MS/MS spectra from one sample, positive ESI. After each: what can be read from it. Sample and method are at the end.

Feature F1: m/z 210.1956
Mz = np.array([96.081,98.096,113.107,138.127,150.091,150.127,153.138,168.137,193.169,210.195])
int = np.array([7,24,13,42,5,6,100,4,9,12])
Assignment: Likely formula C12H23N3 ([M+H]+, ion C12H24N3+). Estimated probability 0.85. Eluted at 4189 s.
Fragment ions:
- 96.081 C6H10N+ loss of C6H14N2
- 98.096 C6H12N+ loss of C6H12N2
- 113.107 C6H13N2+ loss of C6H11N
- 138.127 C9H16N+ loss of C3H8N2
- 150.127 C10H16N+ loss of C2H8N2
- 153.138 C9H17N2+ loss of C3H7N
- 193.169 C12H21N2+ loss of NH3
- 210.195 precursor

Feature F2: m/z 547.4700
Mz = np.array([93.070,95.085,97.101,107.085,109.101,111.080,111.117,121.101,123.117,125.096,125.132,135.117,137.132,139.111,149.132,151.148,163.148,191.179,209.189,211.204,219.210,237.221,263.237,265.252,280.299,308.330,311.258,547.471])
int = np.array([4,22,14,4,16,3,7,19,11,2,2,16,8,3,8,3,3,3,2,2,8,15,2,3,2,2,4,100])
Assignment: Composition C35H63O4+; not identified further. Estimated probability 0.97. Eluted at 4201 s.
Fragment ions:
- 93.070 C7H9+
- 95.085 C7H11+
- 97.101 C7H13+
- 107.085 C8H11+
- 109.101 C8H13+
- 111.080 C7H11O+
- 111.117 C8H15+
- 121.101 C9H13+
- 123.117 C9H15+
- 125.096 C8H13O+
- 125.132 C9H17+
- 135.117 C10H15+
- 137.132 C10H17+
- 139.111 C9H15O+
- 149.132 C11H17+
- 151.148 C11H19+
- 163.148 C12H19+
- 191.179 C14H23+
- 209.189 C14H25O+
- 211.204 C14H27O+
- 219.210 C16H27+
- 237.221 C16H29O+
- 263.237 C18H31O+
- 265.252 C18H33O+
- 311.258 C19H35O3+
- 547.471 precursor

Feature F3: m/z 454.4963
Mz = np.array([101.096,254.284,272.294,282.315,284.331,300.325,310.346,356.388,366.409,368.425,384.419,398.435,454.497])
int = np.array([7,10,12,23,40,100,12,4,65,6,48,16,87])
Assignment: Composition C30H64NO+; not identified further. Estimated probability 0.96. Eluted at 4203 s.
Fragment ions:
- 101.096 C6H13O+
- 254.284 C17H36N+
- 272.294 C17H38NO+ loss of C13H26
- 282.315 C19H40N+ loss of C11H24O
- 284.331 C19H42N+ loss of C11H22O
- 300.325 C19H42NO+ loss of C11H22
- 310.346 C21H44N+ loss of C9H20O
- 356.388 C23H50NO+ loss of C7H14
- 366.409 C25H52N+ loss of C5H12O
- 368.425 C25H54N+ loss of C5H10O
- 384.419 C25H54NO+ loss of C5H10
- 398.435 C26H56NO+ loss of C4H8
- 454.497 precursor

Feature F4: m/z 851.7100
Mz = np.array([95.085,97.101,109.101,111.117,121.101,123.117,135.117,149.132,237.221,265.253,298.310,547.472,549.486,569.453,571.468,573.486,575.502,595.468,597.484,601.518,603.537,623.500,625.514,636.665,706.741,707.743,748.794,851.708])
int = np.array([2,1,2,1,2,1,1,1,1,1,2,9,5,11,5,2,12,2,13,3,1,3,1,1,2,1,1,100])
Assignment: Likely formula C53H96O6 ([M+Na]+, ion C53H96NaO6+). Estimated probability 0.96. Eluted at 4204 s.
Fragment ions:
- 95.085 C7H11+
- 97.101 C7H13+
- 109.101 C8H13+
- 111.117 C8H15+
- 121.101 C9H13+
- 123.117 C9H15+
- 135.117 C10H15+
- 149.132 C11H17+
- 237.221 C16H29O+
- 265.253 C18H33O+
- 595.468 C37H64NaO4+
- 603.537 C39H71O4+
- 623.500 C39H68NaO4+
- 851.708 precursor

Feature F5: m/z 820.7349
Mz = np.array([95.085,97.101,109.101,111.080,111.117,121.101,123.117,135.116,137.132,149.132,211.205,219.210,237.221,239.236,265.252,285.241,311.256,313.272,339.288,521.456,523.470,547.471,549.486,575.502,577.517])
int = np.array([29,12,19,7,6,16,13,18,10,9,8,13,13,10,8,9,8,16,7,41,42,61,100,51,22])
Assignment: [M+NH4]+ of TG 48:2, C51H94O6 (rule-based lipid annotation). Eluted at 4209 s.
Fragment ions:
- 95.085 C7H11+
- 97.101 C7H13+
- 109.101 C8H13+
- 111.080 C7H11O+
- 111.117 C8H15+
- 121.101 C9H13+
- 123.117 C9H15+
- 135.116 C10H15+
- 137.132 C10H17+
- 149.132 C11H17+
- 211.205 C14H27O+
- 219.210 C16H27+
- 237.221 C16H29O+
- 239.236 C16H31O+
- 265.252 C18H33O+
- 285.241 C17H33O3+
- 311.256 C19H35O3+
- 313.272 C19H37O3+
- 339.288 C21H39O3+
- 521.456 C33H61O4+
- 523.470 C33H63O4+
- 547.471 C35H63O4+
- 549.486 C35H65O4+
- 575.502 C37H67O4+
- 577.517 C37H69O4+

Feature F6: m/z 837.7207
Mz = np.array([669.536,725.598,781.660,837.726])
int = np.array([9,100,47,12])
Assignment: Not annotated. Eluted at 4211 s.

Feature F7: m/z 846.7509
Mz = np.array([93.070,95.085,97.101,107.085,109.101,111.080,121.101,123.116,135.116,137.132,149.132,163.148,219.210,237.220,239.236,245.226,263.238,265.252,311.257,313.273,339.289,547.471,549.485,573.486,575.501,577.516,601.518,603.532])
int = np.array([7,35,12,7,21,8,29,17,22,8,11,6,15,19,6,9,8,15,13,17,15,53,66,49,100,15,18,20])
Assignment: Level 3: TG 50:3 | C53H96O6 | [M+NH4]+. Eluted at 4218 s.
Fragment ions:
- 93.070 C7H9+
- 95.085 C7H11+
- 97.101 C7H13+
- 107.085 C8H11+
- 109.101 C8H13+
- 111.080 C7H11O+
- 121.101 C9H13+
- 123.116 C9H15+
- 135.116 C10H15+
- 137.132 C10H17+
- 149.132 C11H17+
- 163.148 C12H19+
- 219.210 C16H27+
- 237.220 C16H29O+
- 239.236 C16H31O+
- 245.226 C18H29+
- 263.238 C18H31O+
- 265.252 C18H33O+
- 311.257 C19H35O3+
- 313.273 C19H37O3+
- 339.289 C21H39O3+
- 547.471 C35H63O4+
- 549.485 C35H65O4+
- 573.486 C37H65O4+
- 575.501 C37H67O4+
- 577.516 C37H69O4+
- 601.518 C39H69O4+
- 603.532 C39H71O4+

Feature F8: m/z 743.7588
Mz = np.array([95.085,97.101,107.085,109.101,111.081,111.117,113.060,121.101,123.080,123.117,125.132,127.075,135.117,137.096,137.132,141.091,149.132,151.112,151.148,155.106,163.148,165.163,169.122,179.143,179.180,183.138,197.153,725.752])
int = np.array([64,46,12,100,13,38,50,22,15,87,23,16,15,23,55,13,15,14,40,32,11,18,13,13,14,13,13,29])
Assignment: Best formula C51H98O2 as [M+H]+; not identified further. Eluted at 4222 s.
Fragment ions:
- 95.085 C7H11+
- 97.101 C7H13+
- 107.085 C8H11+
- 109.101 C8H13+
- 111.081 C7H11O+
- 111.117 C8H15+
- 113.060 C6H9O2+
- 121.101 C9H13+
- 123.080 C8H11O+
- 123.117 C9H15+
- 125.132 C9H17+
- 127.075 C7H11O2+
- 135.117 C10H15+
- 137.096 C9H13O+
- 137.132 C10H17+
- 141.091 C8H13O2+
- 149.132 C11H17+
- 151.112 C10H15O+
- 151.148 C11H19+
- 155.106 C9H15O2+
- 163.148 C12H19+
- 165.163 C12H21+
- 169.122 C10H17O2+
- 179.143 C12H19O+
- 179.180 C13H23+
- 183.138 C11H19O2+
- 197.153 C12H21O2+
- 725.752 C51H97O+ loss of H2O

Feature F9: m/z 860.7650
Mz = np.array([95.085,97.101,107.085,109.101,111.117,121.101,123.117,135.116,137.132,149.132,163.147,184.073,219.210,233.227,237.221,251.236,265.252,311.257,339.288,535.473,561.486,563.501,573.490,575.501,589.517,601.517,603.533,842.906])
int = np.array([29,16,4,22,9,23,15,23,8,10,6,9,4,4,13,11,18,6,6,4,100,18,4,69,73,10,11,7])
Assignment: Level 3: TG 51:3 | C54H98O6 | [M+NH4]+. Eluted at 4224 s.
Fragment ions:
- 95.085 C7H11+
- 97.101 C7H13+
- 107.085 C8H11+
- 109.101 C8H13+
- 111.117 C8H15+
- 121.101 C9H13+
- 123.117 C9H15+
- 135.116 C10H15+
- 137.132 C10H17+
- 149.132 C11H17+
- 163.147 C12H19+
- 219.210 C16H27+
- 233.227 C17H29+
- 237.221 C16H29O+
- 251.236 C17H31O+
- 265.252 C18H33O+
- 311.257 C19H35O3+
- 339.288 C21H39O3+
- 535.473 C34H63O4+
- 561.486 C36H65O4+
- 563.501 C36H67O4+
- 573.490 C37H65O4+
- 575.501 C37H67O4+
- 589.517 C38H69O4+
- 601.517 C39H69O4+
- 603.533 C39H71O4+

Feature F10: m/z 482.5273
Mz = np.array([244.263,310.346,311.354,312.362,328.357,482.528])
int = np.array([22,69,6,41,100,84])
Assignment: Composition C32H68NO+; not identified further. Estimated probability 0.98. Eluted at 4226 s.
Fragment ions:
- 244.263 C15H34NO+
- 310.346 C21H44N+ loss of C11H24O
- 312.362 C21H46N+ loss of C11H22O
- 328.357 C21H46NO+ loss of C11H22
- 482.528 precursor

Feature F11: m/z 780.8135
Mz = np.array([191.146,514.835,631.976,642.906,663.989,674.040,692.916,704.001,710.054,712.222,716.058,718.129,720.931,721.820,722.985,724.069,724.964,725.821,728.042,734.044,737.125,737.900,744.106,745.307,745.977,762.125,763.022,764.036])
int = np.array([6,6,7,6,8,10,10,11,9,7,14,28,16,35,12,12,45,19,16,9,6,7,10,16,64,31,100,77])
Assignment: Unknown. Eluted at 4227 s.

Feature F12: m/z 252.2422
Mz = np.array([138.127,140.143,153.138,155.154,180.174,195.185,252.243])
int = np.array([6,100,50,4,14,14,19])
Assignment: Likely formula C15H29N3 ([M+H]+, ion C15H30N3+). Estimated probability 0.98. Eluted at 4230 s.
Fragment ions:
- 138.127 C9H16N+ loss of C6H14N2
- 140.143 C9H18N+ loss of C6H12N2
- 153.138 C9H17N2+ loss of C6H13N
- 155.154 C9H19N2+ loss of C6H11N
- 180.174 C12H22N+ loss of C3H8N2
- 195.185 C12H23N2+ loss of C3H7N
- 252.243 precursor

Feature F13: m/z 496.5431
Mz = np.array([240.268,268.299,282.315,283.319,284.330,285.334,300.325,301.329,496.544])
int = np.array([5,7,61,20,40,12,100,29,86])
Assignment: Composition C33H70NO+; not identified further. Estimated probability 1.00. Eluted at 4231 s.
Fragment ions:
- 240.268 C16H34N+
- 268.299 C18H38N+
- 282.315 C19H40N+
- 284.330 C19H42N+
- 300.325 C19H42NO+ loss of C14H28
- 496.544 precursor

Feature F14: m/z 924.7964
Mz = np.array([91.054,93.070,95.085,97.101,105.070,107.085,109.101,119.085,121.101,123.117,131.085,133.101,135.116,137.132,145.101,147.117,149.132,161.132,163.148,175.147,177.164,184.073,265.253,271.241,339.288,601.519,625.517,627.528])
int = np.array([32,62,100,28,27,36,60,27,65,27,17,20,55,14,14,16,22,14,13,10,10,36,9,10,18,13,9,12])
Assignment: C59H102O6, [M+NH4]+: TG 56:6 or an isomer (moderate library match). Eluted at 4240 s.
Fragment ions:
- 91.054 C7H7+
- 93.070 C7H9+
- 95.085 C7H11+
- 97.101 C7H13+
- 105.070 C8H9+
- 107.085 C8H11+
- 109.101 C8H13+
- 119.085 C9H11+
- 121.101 C9H13+
- 123.117 C9H15+
- 131.085 C10H11+
- 133.101 C10H13+
- 135.116 C10H15+
- 137.132 C10H17+
- 145.101 C11H13+
- 147.117 C11H15+
- 149.132 C11H17+
- 161.132 C12H17+
- 163.148 C12H19+
- 175.147 C13H19+
- 265.253 C18H33O+
- 339.288 C21H39O3+
- 625.517 C41H69O4+

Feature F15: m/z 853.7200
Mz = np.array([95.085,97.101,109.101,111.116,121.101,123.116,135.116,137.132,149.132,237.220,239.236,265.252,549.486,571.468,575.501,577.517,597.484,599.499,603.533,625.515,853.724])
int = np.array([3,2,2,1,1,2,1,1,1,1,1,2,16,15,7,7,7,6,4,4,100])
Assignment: Ion formula probably C53H98NaO6+. Eluted at 4245 s.
Fragment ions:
- 95.085 C7H11+
- 97.101 C7H13+
- 109.101 C8H13+
- 111.116 C8H15+
- 121.101 C9H13+
- 123.116 C9H15+
- 135.116 C10H15+
- 137.132 C10H17+
- 149.132 C11H17+
- 237.220 C16H29O+
- 239.236 C16H31O+
- 265.252 C18H33O+
- 597.484 C37H66NaO4+
- 625.515 C39H70NaO4+
- 853.724 precursor

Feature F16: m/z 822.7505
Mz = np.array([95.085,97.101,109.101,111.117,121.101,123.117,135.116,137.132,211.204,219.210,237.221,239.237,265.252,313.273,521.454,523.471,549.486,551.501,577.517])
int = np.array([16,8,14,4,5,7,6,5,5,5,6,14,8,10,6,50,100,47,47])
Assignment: Level 3: TG 48:1 | C51H96O6 | [M+NH4]+. Eluted at 4250 s.
Fragment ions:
- 95.085 C7H11+
- 97.101 C7H13+
- 109.101 C8H13+
- 111.117 C8H15+
- 121.101 C9H13+
- 123.117 C9H15+
- 135.116 C10H15+
- 137.132 C10H17+
- 211.204 C14H27O+
- 219.210 C16H27+
- 237.221 C16H29O+
- 239.237 C16H31O+
- 265.252 C18H33O+
- 313.273 C19H37O3+
- 521.454 C33H61O4+
- 523.471 C33H63O4+
- 549.486 C35H65O4+
- 551.501 C35H67O4+
- 577.517 C37H69O4+

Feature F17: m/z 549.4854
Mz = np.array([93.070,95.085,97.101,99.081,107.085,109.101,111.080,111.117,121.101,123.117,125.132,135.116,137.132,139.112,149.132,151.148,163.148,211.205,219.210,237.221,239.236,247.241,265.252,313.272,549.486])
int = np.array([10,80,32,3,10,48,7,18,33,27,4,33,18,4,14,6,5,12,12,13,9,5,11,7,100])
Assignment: Likely formula C35H66O5 ([M+H-H2O]+, ion C35H65O4+). Class: Glycerolipids. Estimated probability 0.92. Eluted at 4250 s.
Fragment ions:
- 93.070 C7H9+
- 95.085 C7H11+
- 97.101 C7H13+
- 99.081 C6H11O+
- 107.085 C8H11+
- 109.101 C8H13+
- 111.080 C7H11O+
- 111.117 C8H15+
- 121.101 C9H13+
- 123.117 C9H15+
- 125.132 C9H17+
- 135.116 C10H15+
- 137.132 C10H17+
- 139.112 C9H15O+
- 149.132 C11H17+
- 151.148 C11H19+
- 163.148 C12H19+
- 211.205 C14H27O+
- 219.210 C16H27+
- 237.221 C16H29O+
- 239.236 C16H31O+
- 247.241 C18H31+
- 265.252 C18H33O+
- 313.272 C19H37O3+
- 549.486 precursor

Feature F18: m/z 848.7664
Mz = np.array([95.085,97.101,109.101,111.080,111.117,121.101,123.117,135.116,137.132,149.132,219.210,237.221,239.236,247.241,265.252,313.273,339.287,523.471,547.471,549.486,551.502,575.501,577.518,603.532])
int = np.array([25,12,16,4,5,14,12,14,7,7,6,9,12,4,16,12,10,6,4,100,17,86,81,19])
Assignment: Level 3: TG 50:2 | C53H98O6 | [M+NH4]+. Eluted at 4252 s.
Fragment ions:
- 95.085 C7H11+
- 97.101 C7H13+
- 109.101 C8H13+
- 111.080 C7H11O+
- 111.117 C8H15+
- 121.101 C9H13+
- 123.117 C9H15+
- 135.116 C10H15+
- 137.132 C10H17+
- 149.132 C11H17+
- 219.210 C16H27+
- 237.221 C16H29O+
- 239.236 C16H31O+
- 247.241 C18H31+
- 265.252 C18H33O+
- 313.273 C19H37O3+
- 339.287 C21H39O3+
- 523.471 C33H63O4+
- 547.471 C35H63O4+
- 549.486 C35H65O4+
- 551.502 C35H67O4+
- 575.501 C37H67O4+
- 577.518 C37H69O4+
- 603.532 C39H71O4+

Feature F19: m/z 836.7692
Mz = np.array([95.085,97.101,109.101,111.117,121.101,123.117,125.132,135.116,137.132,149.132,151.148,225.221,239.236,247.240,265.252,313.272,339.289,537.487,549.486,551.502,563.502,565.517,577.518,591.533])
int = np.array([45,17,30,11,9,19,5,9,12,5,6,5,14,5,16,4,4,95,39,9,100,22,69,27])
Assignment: Level 3: TG 49:1 | C52H98O6 | [M+NH4]+. Eluted at 4260 s.
Fragment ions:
- 95.085 C7H11+
- 97.101 C7H13+
- 109.101 C8H13+
- 111.117 C8H15+
- 121.101 C9H13+
- 123.117 C9H15+
- 125.132 C9H17+
- 135.116 C10H15+
- 137.132 C10H17+
- 149.132 C11H17+
- 151.148 C11H19+
- 225.221 C15H29O+
- 239.236 C16H31O+
- 247.240 C18H31+
- 265.252 C18H33O+
- 313.272 C19H37O3+
- 339.289 C21H39O3+
- 537.487 C34H65O4+
- 549.486 C35H65O4+
- 551.502 C35H67O4+
- 563.502 C36H67O4+
- 565.517 C36H69O4+
- 577.518 C37H69O4+
- 591.533 C38H71O4+

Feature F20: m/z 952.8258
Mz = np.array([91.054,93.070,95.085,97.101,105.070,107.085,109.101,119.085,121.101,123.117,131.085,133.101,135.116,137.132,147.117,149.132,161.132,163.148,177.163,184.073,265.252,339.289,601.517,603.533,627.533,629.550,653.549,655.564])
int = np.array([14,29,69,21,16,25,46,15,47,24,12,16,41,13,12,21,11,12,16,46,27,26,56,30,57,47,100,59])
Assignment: Level 3: TG 58:6 | C61H106O6 | [M+NH4]+. Eluted at 4277 s.
Fragment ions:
- 91.054 C7H7+
- 93.070 C7H9+
- 95.085 C7H11+
- 97.101 C7H13+
- 105.070 C8H9+
- 107.085 C8H11+
- 109.101 C8H13+
- 119.085 C9H11+
- 121.101 C9H13+
- 123.117 C9H15+
- 131.085 C10H11+
- 133.101 C10H13+
- 135.116 C10H15+
- 137.132 C10H17+
- 147.117 C11H15+
- 149.132 C11H17+
- 161.132 C12H17+
- 163.148 C12H19+
- 177.163 C13H21+
- 265.252 C18H33O+
- 339.289 C21H39O3+
- 601.517 C39H69O4+
- 603.533 C39H71O4+
- 627.533 C41H71O4+
- 629.550 C41H73O4+
- 653.549 C43H73O4+
- 655.564 C43H75O4+

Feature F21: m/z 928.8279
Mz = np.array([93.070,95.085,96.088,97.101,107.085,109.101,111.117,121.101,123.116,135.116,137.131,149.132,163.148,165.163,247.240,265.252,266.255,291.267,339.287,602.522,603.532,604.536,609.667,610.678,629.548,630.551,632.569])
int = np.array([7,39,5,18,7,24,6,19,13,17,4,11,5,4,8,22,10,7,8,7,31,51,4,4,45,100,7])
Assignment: [M+NH4]+ of TG 56:4, C59H106O6 (rule-based lipid annotation). Eluted at 4294 s.
Fragment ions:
- 93.070 C7H9+
- 95.085 C7H11+
- 97.101 C7H13+
- 107.085 C8H11+
- 109.101 C8H13+
- 111.117 C8H15+
- 121.101 C9H13+
- 123.116 C9H15+
- 135.116 C10H15+
- 137.131 C10H17+
- 149.132 C11H17+
- 163.148 C12H19+
- 165.163 C12H21+
- 247.240 C18H31+
- 265.252 C18H33O+
- 291.267 C20H35O+
- 339.287 C21H39O3+
- 603.532 C39H71O4+
- 629.548 C41H73O4+

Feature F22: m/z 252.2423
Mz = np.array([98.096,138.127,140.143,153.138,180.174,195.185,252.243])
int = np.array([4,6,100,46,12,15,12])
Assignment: Likely formula C15H29N3 ([M+H]+, ion C15H30N3+). Estimated probability 0.98. Eluted at 4302 s.
Fragment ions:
- 98.096 C6H12N+ loss of C9H18N2
- 138.127 C9H16N+ loss of C6H14N2
- 140.143 C9H18N+ loss of C6H12N2
- 153.138 C9H17N2+ loss of C6H13N
- 180.174 C12H22N+ loss of C3H8N2
- 195.185 C12H23N2+ loss of C3H7N
- 252.243 precursor

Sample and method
Source: Homo sapiens
Acquired on: LTQ Orbitrap Velos
Run details: material: primary human airway epithelial cells; method: lipidomics LC-MS/MS positive mode, HSS T3 column, LTQ Orbitrap Velos; time: 0 h; treatment: mock infection
Title: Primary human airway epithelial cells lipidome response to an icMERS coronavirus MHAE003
